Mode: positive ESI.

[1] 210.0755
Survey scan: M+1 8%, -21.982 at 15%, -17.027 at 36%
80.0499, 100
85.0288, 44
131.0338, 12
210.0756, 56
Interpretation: C10H12NO4+; most likely C10H12NO4 as [M]+. No structure assigned. Confidence 0.92. Elutes at 2.0 min. Energy setting: 30.
Fragment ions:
80.0499 C5H6N+ loss of C5H6O4
85.0288 C4H5O2+ loss of C6H7NO2
131.0338 C5H7O4+ loss of C5H5N
210.0756 C10H12NO4+ precursor
Candidates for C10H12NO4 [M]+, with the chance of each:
0.22 O=C(O)CCC(C(=O)O)[n+]1ccccc1 (in silico)
0.78 something else

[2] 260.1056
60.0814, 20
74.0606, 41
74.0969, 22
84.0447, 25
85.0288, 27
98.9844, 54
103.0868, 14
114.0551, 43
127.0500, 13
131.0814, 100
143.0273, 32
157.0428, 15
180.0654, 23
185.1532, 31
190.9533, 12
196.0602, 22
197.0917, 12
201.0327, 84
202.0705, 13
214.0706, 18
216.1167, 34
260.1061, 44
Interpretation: Composition C10H18N3O3S+; not identified further. Confidence 0.98. Elutes at 2.0 min. Energy setting: 30.
Fragment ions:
60.0814 C3H10N+
74.0606 C3H8NO+ loss of C7H10N2O2S
74.0969 C4H12N+ loss of C6H6N2O3S
84.0447 C4H6NO+ loss of C6H12N2O2S
85.0288 C4H5O2+ loss of C6H13N3OS
103.0868 C4H11N2O+ loss of C6H7NO2S
114.0551 C5H8NO2+ loss of C5H10N2OS
127.0500 C5H7N2O2+ loss of C5H11NOS
131.0814 C5H11N2O2+ loss of C5H7NOS
143.0273 C5H7N2OS+ loss of C5H11NO2
157.0428 C6H9N2OS+ loss of C4H9NO2
180.0654 C9H10NO3+ loss of CH8N2S
197.0917 C9H13N2O3+ loss of CH5NS
201.0327 C7H9N2O3S+ loss of C3H9N
216.1167 C9H18N3OS+ loss of CO2
260.1061 C10H18N3O3S+ precursor

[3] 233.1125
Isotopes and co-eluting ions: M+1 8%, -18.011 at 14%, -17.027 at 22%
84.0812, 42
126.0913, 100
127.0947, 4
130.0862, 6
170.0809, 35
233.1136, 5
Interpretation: C9H17N2O5+; most likely C9H16N2O5 as [M+H]+. No structure assigned. Likely class: Carboxylic acids and derivatives. Confidence 0.86. Elutes at 2.0 min. Energy setting: 30.
Fragment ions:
84.0812 C5H10N+ loss of C4H7NO5
126.0913 C7H12NO+ loss of C2H5NO4
130.0862 C6H12NO2+ loss of C3H5NO3
170.0809 C8H12NO3+ loss of CH5NO2
233.1136 C9H17N2O5+ precursor
Candidates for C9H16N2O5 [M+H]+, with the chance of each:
0.24 2-amino-6-[(2-carboxyacetyl)amino]hexanoic acid, NC(CCCCNC(=O)CC(=O)O)C(=O)O
0.76 something else

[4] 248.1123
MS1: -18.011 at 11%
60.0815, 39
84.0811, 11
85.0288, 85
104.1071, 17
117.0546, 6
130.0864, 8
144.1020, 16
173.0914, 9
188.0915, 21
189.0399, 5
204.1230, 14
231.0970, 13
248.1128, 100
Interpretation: CAR 3:1;O2, C10H17NO6, [M+H]+; acylcarnitine by its class-specific fragments. The places of the oxygens and of any double bond are not determined. Elutes at 2.0 min. Energy setting: 30.
Fragment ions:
60.0815 C3H10N+ loss of C7H8O6
84.0811 C5H10N+ loss of C5H8O6
85.0288 C4H5O2+ loss of C6H13NO4
104.1071 C5H14NO+ loss of C5H4O5
117.0546 C5H9O3+ loss of C5H9NO3
130.0864 C6H12NO2+ loss of C4H6O4
144.1020 C7H14NO2+ loss of C3H4O4
188.0915 C8H14NO4+ loss of C2H4O2
189.0399 C7H9O6+ loss of C3H9N
204.1230 C9H18NO4+ loss of CO2
248.1128 C10H18NO6+ precursor

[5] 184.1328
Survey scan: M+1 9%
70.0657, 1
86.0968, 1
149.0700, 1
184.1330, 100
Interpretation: Composition C10H18NO2+; not identified further. Confidence 0.99. Elutes at 2.0 min. Energy setting: 30.
Fragment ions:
70.0657 C4H8N+ loss of C6H10O2
86.0968 C5H12N+ loss of C5H6O2
184.1330 C10H18NO2+ precursor

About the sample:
Species: Mus musculus
MS platform: Thermo Q Exactive Orbitrap
Sample: method: positive mode; treatment: unilateral ischemia-reperfusion (UIR); time: day 21 after surgery; material: kidney; strain: C57BL/6
Project: The metabolomic resetting effect of FG4592 in AKI to CKD transition-day 21
Accession: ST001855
